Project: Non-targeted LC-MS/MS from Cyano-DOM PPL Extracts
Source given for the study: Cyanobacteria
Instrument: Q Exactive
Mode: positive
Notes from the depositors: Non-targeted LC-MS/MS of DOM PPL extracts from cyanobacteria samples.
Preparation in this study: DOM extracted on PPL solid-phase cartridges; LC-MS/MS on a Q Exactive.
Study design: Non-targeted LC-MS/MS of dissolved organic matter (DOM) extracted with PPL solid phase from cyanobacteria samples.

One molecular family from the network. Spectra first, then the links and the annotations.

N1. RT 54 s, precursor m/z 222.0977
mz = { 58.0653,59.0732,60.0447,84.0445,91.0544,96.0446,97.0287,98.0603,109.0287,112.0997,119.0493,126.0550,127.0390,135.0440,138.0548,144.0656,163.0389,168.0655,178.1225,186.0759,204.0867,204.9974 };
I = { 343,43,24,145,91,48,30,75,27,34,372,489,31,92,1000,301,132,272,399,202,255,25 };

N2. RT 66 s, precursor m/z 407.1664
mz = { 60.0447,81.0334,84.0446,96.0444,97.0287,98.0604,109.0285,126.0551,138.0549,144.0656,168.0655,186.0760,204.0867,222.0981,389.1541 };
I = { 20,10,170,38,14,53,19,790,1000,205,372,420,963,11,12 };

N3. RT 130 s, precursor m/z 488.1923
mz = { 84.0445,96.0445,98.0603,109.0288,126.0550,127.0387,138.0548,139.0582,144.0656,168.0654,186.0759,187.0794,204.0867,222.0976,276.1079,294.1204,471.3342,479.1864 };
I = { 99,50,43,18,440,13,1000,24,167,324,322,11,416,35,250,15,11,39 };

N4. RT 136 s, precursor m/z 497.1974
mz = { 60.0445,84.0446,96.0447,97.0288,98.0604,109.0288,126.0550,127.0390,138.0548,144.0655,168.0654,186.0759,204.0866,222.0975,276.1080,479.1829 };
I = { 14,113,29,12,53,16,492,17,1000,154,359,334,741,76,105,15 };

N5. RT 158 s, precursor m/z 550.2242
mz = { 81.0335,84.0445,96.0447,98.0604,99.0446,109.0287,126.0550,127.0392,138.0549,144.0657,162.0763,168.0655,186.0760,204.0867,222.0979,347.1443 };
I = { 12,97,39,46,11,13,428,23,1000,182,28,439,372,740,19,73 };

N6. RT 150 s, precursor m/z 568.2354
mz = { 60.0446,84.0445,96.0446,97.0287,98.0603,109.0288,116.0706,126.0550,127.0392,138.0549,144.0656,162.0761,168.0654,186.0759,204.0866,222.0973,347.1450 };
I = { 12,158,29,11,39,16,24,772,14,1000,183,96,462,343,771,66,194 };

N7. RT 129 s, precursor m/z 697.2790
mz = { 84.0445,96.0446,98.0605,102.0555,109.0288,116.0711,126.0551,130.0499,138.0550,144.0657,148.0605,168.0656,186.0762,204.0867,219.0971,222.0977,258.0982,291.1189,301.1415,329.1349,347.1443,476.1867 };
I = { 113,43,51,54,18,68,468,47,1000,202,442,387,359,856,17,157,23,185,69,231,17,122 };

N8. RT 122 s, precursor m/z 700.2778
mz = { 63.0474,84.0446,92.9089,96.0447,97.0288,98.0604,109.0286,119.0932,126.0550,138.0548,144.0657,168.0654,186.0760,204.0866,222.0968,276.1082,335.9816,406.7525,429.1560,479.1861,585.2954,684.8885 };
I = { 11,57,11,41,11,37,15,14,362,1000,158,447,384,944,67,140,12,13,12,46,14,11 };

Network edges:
N6 = N4 +C3H5NO (71.0380)
N8 = N4 +C8H13NO5 (203.0803)
N4 = N2 +C3H6O3 (90.0311)
N7 = N4 +C8H12N2O4 (200.0815)
N6 = N5 +H2O (18.0112)
N8 = N3 +C2H16N2O9 (212.0854)
N2 = N1 +C8H11NO4 (185.0686)

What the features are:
N4: C19H32N2O13, seen as [M+H]+. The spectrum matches (NAG)(NAM)-None, CC(=O)NC1C(OC2C(CO)OC(O)C(NC(C)=O)C2OC(C)C(=O)O)OC(CO)C(O)C1O (MSI level 2). Belongs to Organic oxygen compounds / Organooxygen compounds.
N6: C22H38N3O14+; most likely C22H37N3O14 as [M+H]+. No structure assigned. Likely class: Organooxygen compounds.
N8: C27H46N3O18+; most likely C27H45N3O18 as [M+H]+. No structure assigned. Likely class: Organooxygen compounds.
N2: The ion is C16H27N2O10+. Likely class: Organooxygen compounds.
N7: C27H45N4O17+; most likely C27H44N4O17 as [M+H]+. No structure assigned.
N5: The ion is C22H36N3O13+. Likely class: Organooxygen compounds.
N3: Precursor ion composition C25H30NO9+; no structure assigned.
N1: Putatively N-acetylglucosamine (C8H15NO6, [M+H]+): CC(O)=NC1C(O)OC(CO)C(O)C1O. Compound class: Organic oxygen compounds / Organooxygen compounds.
